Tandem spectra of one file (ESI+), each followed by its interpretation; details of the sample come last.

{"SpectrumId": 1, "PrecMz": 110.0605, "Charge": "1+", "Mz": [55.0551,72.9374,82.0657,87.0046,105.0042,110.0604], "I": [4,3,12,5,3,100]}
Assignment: Peaks explained: 82.0657 C5H8N+, 55.0551 C4H7+. Ion formula C6H8NO+; adduct and structure open. Possibly formed in the source. Confidence 0.92. It comes off at 2.8 min.

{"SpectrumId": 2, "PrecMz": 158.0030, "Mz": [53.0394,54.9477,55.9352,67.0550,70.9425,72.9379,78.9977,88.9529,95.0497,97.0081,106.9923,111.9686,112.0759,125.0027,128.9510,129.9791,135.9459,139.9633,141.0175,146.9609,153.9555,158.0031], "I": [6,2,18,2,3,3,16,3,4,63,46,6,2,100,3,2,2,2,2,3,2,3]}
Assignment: Not annotated. It comes off at 2.8 min.

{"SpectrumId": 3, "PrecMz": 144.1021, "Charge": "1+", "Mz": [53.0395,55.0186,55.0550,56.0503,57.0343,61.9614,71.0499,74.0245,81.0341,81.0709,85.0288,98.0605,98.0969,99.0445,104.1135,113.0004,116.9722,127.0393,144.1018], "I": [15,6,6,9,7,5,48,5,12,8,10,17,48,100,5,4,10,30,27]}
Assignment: Assigned ions: 99.0445 C5H7O2+, 98.0969 C6H12N+. Ion formula C7H14NO2+; adduct and structure open. Confidence 1.00. It comes off at 2.8 min.

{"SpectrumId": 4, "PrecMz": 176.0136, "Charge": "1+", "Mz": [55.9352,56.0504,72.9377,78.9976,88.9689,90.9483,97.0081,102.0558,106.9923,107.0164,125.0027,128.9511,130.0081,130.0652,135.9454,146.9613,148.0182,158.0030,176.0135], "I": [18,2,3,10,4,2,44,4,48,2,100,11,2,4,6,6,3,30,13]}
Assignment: No confident match or formula. It comes off at 2.8 min.

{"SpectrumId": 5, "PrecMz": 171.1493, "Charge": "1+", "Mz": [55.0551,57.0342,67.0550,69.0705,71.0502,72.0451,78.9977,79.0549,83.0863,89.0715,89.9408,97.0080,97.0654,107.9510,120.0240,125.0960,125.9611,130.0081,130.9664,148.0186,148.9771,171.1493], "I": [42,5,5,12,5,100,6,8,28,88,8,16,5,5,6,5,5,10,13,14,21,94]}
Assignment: Main product ions: 89.0715 C3H9N2O+, 83.0863 C6H11+, 79.0549 C6H7+, 72.0451 C3H6NO+, 69.0705 C5H9+, 55.0551 C4H7+. Ion C9H19N2O+, likely [M+H]+ of C9H18N2O; structure open. Confidence 0.90. It comes off at 3.1 min.
Chance of each structure for C9H18N2O [M+H]+: 0.37 3-Cyclohexyl-1,1-dimethylurea, CN(C)C(=O)NC1CCCCC1; 0.63 none of these

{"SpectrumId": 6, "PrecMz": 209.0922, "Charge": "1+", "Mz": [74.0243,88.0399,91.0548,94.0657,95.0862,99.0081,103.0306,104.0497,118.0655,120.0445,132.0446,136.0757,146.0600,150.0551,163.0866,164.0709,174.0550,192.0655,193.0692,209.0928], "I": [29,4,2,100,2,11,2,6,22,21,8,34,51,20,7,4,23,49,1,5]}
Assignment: Fragment formulas: 192.0655 C10H10NO3+, 146.0600 C9H8NO+, 136.0757 C8H10NO+, 94.0657 C6H8N+. [M+H]+, C10H12N2O3, Nc1ccccc1C(=O)CC(N)C(=O)O, Kynurenine [level 2]. Class: Organooxygen compounds. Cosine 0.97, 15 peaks. It comes off at 3.3 min.

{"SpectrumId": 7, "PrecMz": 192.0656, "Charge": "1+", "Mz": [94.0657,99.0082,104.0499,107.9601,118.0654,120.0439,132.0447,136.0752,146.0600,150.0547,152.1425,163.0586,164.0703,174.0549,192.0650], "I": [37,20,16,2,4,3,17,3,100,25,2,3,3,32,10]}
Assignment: Peaks explained: 174.0549 C10H8NO2+, 146.0600 C9H8NO+, 94.0657 C6H8N+. Ion formula C10H10NO3+; adduct and structure open. Confidence 1.00. It comes off at 3.3 min.

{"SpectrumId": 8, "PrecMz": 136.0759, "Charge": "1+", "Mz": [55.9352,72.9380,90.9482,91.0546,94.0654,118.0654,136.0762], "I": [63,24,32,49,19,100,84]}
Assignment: Ion formula C8H10NO+; adduct and structure open. Possibly formed in the source. Confidence 1.00. It comes off at 3.3 min.

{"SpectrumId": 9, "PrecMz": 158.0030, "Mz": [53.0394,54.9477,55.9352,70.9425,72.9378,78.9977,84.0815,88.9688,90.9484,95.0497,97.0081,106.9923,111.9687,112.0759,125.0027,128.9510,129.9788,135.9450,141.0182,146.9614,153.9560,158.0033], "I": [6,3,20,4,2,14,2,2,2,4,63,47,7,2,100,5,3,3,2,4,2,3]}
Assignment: Unassigned. It comes off at 3.4 min.

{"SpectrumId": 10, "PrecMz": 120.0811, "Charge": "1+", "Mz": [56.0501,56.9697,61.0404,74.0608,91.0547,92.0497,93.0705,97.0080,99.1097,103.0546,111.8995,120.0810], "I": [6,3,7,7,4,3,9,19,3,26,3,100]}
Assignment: Assigned ions: 103.0546 C8H7+, 93.0705 C7H9+, 91.0547 C7H7+, 56.0501 C3H6N+. Ion formula C8H10N+; adduct and structure open. Confidence 1.00. It comes off at 3.5 min.

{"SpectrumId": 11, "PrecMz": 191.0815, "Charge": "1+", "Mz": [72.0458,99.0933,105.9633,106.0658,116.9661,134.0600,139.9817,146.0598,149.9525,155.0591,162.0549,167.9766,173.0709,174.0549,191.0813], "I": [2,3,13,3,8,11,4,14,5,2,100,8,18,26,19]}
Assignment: Fragments: 174.0549 C10H8NO2+, 173.0709 C10H9N2O+, 162.0549 C9H8NO2+, 146.0598 C9H8NO+, 134.0600 C8H8NO+. Ion formula C10H11N2O2+; adduct and structure open. Confidence 1.00. It comes off at 3.5 min.

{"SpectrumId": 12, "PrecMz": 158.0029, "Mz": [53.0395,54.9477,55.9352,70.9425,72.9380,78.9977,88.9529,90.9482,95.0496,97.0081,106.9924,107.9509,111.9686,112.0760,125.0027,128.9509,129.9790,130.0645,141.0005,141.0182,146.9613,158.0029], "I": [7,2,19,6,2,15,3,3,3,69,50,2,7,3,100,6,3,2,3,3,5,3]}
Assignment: No confident match or formula. It comes off at 3.6 min.

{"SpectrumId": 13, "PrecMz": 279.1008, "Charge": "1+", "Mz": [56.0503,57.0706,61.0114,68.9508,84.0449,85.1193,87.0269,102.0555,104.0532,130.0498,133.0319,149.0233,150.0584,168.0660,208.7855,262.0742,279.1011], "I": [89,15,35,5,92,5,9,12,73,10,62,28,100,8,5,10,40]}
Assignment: Fragments: 150.0584 C5H12NO2S+, 84.0449 C4H6NO+. Neutral formula C10H18N2O5S ([M+H]+); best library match gamma-Glutamylmethionine, SMILES CSCCC(NC(=O)CCC(N)C(=O)O)C(=O)O. Class: Organic acids and derivatives / Carboxylic acids and derivatives. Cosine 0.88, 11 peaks. It comes off at 3.9 min.

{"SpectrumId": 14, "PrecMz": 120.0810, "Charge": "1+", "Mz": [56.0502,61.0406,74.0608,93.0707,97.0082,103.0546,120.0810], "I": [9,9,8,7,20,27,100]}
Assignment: Main product ions: 103.0546 C8H7+, 93.0707 C7H9+, 56.0502 C3H6N+. Ion formula C8H10N+; adduct and structure open. Confidence 1.00. It comes off at 4.0 min.

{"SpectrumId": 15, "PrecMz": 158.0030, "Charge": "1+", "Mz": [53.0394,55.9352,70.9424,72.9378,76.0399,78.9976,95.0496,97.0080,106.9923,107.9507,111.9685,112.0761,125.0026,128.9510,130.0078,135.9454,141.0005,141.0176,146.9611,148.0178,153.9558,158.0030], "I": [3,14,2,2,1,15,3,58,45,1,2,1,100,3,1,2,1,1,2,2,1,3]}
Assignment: Unassigned. It comes off at 4.2 min.

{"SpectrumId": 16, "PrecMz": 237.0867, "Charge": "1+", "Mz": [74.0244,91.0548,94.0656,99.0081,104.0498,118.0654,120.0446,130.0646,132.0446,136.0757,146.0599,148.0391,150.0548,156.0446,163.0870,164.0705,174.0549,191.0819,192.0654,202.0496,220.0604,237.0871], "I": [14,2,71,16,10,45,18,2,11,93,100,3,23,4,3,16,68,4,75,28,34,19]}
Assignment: Fragments: 192.0654 C10H10NO3+, 146.0599 C9H8NO+, 136.0757 C8H10NO+, 94.0656 C6H8N+. Level 2: Formylkynurenine | C11H12N2O4 | [M+H]+ | N(C=O)c1ccccc1C(=O)CC(N)C(=O)O. (Organic oxygen compounds > Organooxygen compounds). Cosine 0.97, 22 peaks. It comes off at 4.3 min.

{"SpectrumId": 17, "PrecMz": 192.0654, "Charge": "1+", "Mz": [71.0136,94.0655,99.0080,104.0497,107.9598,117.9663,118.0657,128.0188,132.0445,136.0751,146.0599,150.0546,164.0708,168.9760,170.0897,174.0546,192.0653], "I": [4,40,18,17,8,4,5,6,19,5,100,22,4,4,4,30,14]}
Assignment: Fragment formulas: 146.0599 C9H8NO+, 94.0655 C6H8N+. Ion formula C10H10NO3+; adduct and structure open. Possibly formed in the source. Confidence 1.00. Co-elutes with scan 16, which gives this ion as a fragment: possibly formed in the source. It comes off at 4.3 min.

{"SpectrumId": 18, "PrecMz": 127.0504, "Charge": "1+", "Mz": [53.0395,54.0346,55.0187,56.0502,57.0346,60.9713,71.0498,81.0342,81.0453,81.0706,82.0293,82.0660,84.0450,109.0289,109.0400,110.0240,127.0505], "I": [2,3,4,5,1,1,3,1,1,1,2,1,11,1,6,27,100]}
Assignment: Losses: H3N (ammonia) to 110.0240. Thymine, C5H6N2O2, [M+H]+, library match (level 2). SMILES Cc1cnc(O)nc1O Regioisomers cannot be ruled out by MS2. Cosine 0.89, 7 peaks. It comes off at 4.3 min.

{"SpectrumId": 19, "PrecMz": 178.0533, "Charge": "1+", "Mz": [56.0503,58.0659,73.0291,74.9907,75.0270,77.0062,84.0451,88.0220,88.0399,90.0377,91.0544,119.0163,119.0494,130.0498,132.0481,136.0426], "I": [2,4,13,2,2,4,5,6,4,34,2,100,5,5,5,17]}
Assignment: Main product ions: 136.0426 C4H10NO2S+, 119.0163 C4H7O2S+, 90.0377 C3H8NS+, 73.0291 C3H5O2+. Ion C6H12NO3S+, likely [M+H]+ of C6H11NO3S; structure open. Likely class: Carboxylic acids and derivatives. Confidence 0.99. It comes off at 4.4 min.
Chance of each structure for C6H11NO3S [M+H]+: 0.38 N-Acetyl-S-methyl-cysteine, CSCC(NC(C)=O)C(=O)O; 0.62 none of these

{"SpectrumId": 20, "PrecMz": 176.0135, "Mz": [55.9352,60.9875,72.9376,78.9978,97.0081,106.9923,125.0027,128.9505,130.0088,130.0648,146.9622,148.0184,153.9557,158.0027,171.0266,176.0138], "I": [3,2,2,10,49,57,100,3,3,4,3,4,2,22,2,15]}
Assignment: Unassigned. It comes off at 4.4 min.

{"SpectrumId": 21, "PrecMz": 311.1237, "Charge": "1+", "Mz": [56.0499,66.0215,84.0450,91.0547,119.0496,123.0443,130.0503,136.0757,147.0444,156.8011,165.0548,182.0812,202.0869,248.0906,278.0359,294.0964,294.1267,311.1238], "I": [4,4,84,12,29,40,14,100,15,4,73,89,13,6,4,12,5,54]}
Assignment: Peaks explained: 182.0812 C9H12NO3+, 136.0757 C8H10NO+. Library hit: Glutamyltyrosine; C14H18N2O6; [M+H]+; NC(CCC(O)=NC(Cc1ccc(O)cc1)C(=O)O)C(=O)O. Isomers are not excluded. Class: Organic acids and derivatives / Carboxylic acids and derivatives. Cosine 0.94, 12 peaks. It comes off at 4.4 min.

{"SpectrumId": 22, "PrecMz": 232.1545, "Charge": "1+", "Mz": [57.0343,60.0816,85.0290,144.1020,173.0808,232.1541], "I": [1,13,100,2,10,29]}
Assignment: Peaks explained: 173.0808 C8H13O4+, 85.0290 C4H5O2+, 60.0816 C3H10N+. Lipid: CAR 4:0 (C11H21NO4, [M+H]+). It comes off at 4.4 min.

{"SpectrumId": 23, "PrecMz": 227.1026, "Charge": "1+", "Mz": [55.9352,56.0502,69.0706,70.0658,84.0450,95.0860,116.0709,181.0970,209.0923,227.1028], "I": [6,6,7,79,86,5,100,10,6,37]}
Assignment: Losses: CH2O2 (formic acid (or H2O + CO)) to 181.0970. Characteristic ions: 70.0658 pyrrolinium (proline/pyrrolidine immonium). Level 2: PyroGlu-Pro | C10H14N2O4 | [M+H]+ | O=C1CCC(C(=O)N2CCCC2C(=O)O)N1. (Organic acids and derivatives > Carboxylic acids and derivatives). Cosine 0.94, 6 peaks. It comes off at 4.4 min.

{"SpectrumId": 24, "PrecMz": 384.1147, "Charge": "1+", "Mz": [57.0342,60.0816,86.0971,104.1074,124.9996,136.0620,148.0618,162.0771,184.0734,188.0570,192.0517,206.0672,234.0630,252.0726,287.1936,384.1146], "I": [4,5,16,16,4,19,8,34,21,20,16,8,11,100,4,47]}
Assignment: Characteristic ions: 136.0620 protonated adenine. [M+H]+, C14H17N5O8, O=C(O)CC(Nc1ncnc2c1ncn2C1OC(CO)C(O)C1O)C(=O)O, S-N6-succinyladenosine [level 2]. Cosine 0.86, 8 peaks. It comes off at 4.5 min.

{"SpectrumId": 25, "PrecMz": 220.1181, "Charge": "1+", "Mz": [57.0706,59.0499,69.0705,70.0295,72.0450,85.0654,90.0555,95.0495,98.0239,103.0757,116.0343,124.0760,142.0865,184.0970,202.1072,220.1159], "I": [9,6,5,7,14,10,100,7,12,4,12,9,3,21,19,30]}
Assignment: Main product ions: 184.0970 C9H14NO3+, 90.0555 C3H8NO2+. pantothenic acid, C9H17NO5, [M+H]+, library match (level 2). SMILES CC(C)(CO)C(O)C(=O)NCCC(=O)O A positional isomer or stereoisomer could give the same spectrum. Compound class: Organic oxygen compounds / Organooxygen compounds. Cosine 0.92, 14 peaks. It comes off at 4.5 min.

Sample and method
Source: Mus musculus domesticus
Mass spectrometer: Q Exactive
Material: serum
Title: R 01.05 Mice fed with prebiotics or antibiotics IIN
